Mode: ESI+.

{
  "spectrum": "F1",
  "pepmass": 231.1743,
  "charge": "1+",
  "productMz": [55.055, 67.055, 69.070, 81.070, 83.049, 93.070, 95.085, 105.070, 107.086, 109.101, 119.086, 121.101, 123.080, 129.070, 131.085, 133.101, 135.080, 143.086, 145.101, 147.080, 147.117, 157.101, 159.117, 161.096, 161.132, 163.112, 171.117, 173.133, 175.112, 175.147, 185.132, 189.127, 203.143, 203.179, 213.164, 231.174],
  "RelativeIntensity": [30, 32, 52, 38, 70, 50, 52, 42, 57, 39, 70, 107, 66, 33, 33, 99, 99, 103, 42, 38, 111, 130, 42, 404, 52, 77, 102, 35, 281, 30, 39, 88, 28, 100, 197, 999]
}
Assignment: Composition C16H23O+; not identified further. Eluted at 5.8 min.
Peak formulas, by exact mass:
  55.055 C4H7+
  67.055 C5H7+
  69.070 C5H9+
  81.070 C6H9+
  83.049 C5H7O+
  93.070 C7H9+
  95.085 C7H11+
  105.070 C8H9+
  107.086 C8H11+
  109.101 C8H13+
  119.086 C9H11+
  121.101 C9H13+
  123.080 C8H11O+
  129.070 C10H9+
  131.085 C10H11+
  133.101 C10H13+
  135.080 C9H11O+
  143.086 C11H11+
  145.101 C11H13+
  147.080 C10H11O+
  147.117 C11H15+
  157.101 C12H13+
  159.117 C12H15+
  161.096 C11H13O+
  161.132 C12H17+
  163.112 C11H15O+
  171.117 C13H15+
  173.133 C13H17+
  175.112 C12H15O+
  185.132 C14H17+
  189.127 C13H17O+
  203.143 C14H19O+
  203.179 C15H23+
  213.164 C16H21+
  231.174 C16H23O+ (precursor)

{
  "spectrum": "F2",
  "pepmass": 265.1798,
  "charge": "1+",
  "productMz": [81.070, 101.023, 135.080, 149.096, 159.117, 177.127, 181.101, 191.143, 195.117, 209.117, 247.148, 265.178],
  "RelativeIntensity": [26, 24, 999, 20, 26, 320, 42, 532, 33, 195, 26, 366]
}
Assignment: Composition C16H25O3+; not identified further. Eluted at 5.9 min.
Ranked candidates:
  CCCCCC1(O)C(C)=C(C)C(=O)C1CC(=O)OCC as [M+H-H2O]+ (0.08)
  CCOC(=O)C12CC13C(C)(C)CCCC3(C)CC2=O as [M+H]+ (0.04)
  none of these (0.88)
Peak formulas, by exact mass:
  135.080 C9H11O+
  177.127 C12H17O+
  181.101 C14H13+
  191.143 C13H19O+
  209.117 C12H17O3+
  265.178 C16H25O3+ (precursor)

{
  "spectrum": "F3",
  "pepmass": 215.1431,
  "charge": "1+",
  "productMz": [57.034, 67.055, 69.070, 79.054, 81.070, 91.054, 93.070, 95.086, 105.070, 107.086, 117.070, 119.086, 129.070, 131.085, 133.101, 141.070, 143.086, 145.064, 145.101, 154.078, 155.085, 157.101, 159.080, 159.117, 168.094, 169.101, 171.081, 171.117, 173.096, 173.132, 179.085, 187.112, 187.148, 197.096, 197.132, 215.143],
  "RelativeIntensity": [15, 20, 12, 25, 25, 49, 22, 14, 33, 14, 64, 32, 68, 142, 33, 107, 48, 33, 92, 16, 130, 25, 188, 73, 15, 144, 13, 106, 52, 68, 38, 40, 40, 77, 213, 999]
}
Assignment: Composition C15H19O+; not identified further. Eluted at 6.0 min.
Peak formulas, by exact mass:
  57.034 C3H5O+
  67.055 C5H7+
  69.070 C5H9+
  79.054 C6H7+
  81.070 C6H9+
  91.054 C7H7+
  93.070 C7H9+
  95.086 C7H11+
  105.070 C8H9+
  107.086 C8H11+
  117.070 C9H9+
  119.086 C9H11+
  129.070 C10H9+
  131.085 C10H11+
  133.101 C10H13+
  141.070 C11H9+
  143.086 C11H11+
  145.064 C10H9O+
  145.101 C11H13+
  155.085 C12H11+
  157.101 C12H13+
  159.080 C11H11O+
  159.117 C12H15+
  169.101 C13H13+
  171.081 C12H11O+
  171.117 C13H15+
  173.096 C12H13O+
  173.132 C13H17+
  187.112 C13H15O+
  187.148 C14H19+
  197.132 C15H17+
  215.143 C15H19O+ (precursor)

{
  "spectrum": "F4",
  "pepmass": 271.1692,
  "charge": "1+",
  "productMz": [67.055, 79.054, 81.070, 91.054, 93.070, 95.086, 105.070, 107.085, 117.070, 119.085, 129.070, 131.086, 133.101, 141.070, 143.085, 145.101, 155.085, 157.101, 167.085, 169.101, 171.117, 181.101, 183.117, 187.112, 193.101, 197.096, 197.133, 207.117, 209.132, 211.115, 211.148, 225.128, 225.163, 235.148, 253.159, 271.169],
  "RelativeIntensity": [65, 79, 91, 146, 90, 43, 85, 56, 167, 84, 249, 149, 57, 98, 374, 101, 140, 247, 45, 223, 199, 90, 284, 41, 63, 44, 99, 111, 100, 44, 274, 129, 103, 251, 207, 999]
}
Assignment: Composition C18H23O2+; not identified further. Eluted at 5.9 min.
Peak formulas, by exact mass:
  67.055 C5H7+
  79.054 C6H7+
  81.070 C6H9+
  91.054 C7H7+
  93.070 C7H9+
  95.086 C7H11+
  105.070 C8H9+
  107.085 C8H11+
  117.070 C9H9+
  119.085 C9H11+
  129.070 C10H9+
  131.086 C10H11+
  133.101 C10H13+
  141.070 C11H9+
  143.085 C11H11+
  145.101 C11H13+
  155.085 C12H11+
  157.101 C12H13+
  167.085 C13H11+
  169.101 C13H13+
  171.117 C13H15+
  181.101 C14H13+
  183.117 C14H15+
  187.112 C13H15O+
  193.101 C15H13+
  197.096 C14H13O+
  197.133 C15H17+
  207.117 C16H15+
  209.132 C16H17+
  211.148 C16H19+
  225.128 C16H17O+
  225.163 C17H21+
  235.148 C18H19+
  253.159 C18H21O+
  271.169 C18H23O2+ (precursor)

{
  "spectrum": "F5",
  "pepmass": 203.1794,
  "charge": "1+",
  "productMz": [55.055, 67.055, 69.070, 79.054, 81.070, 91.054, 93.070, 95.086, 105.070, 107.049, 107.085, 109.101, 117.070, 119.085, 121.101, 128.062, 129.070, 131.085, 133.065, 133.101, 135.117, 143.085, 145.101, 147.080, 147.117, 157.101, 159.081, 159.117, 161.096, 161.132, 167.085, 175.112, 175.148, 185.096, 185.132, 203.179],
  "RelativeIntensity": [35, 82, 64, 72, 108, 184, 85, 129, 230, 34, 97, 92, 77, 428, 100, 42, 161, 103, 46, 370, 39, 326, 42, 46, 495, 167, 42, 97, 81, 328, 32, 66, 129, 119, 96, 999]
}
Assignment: Composition C15H23+; not identified further. Eluted at 5.9 min.
Peak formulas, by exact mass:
  55.055 C4H7+
  67.055 C5H7+
  69.070 C5H9+
  79.054 C6H7+
  81.070 C6H9+
  91.054 C7H7+
  93.070 C7H9+
  95.086 C7H11+
  105.070 C8H9+
  107.085 C8H11+
  109.101 C8H13+
  117.070 C9H9+
  119.085 C9H11+
  121.101 C9H13+
  131.085 C10H11+
  133.101 C10H13+
  135.117 C10H15+
  145.101 C11H13+
  147.117 C11H15+
  159.117 C12H15+
  161.132 C12H17+
  175.148 C13H19+
  203.179 C15H23+ (precursor)

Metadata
Source given for the study: environmental samples
Mass spectrometer: Q Exactive
Study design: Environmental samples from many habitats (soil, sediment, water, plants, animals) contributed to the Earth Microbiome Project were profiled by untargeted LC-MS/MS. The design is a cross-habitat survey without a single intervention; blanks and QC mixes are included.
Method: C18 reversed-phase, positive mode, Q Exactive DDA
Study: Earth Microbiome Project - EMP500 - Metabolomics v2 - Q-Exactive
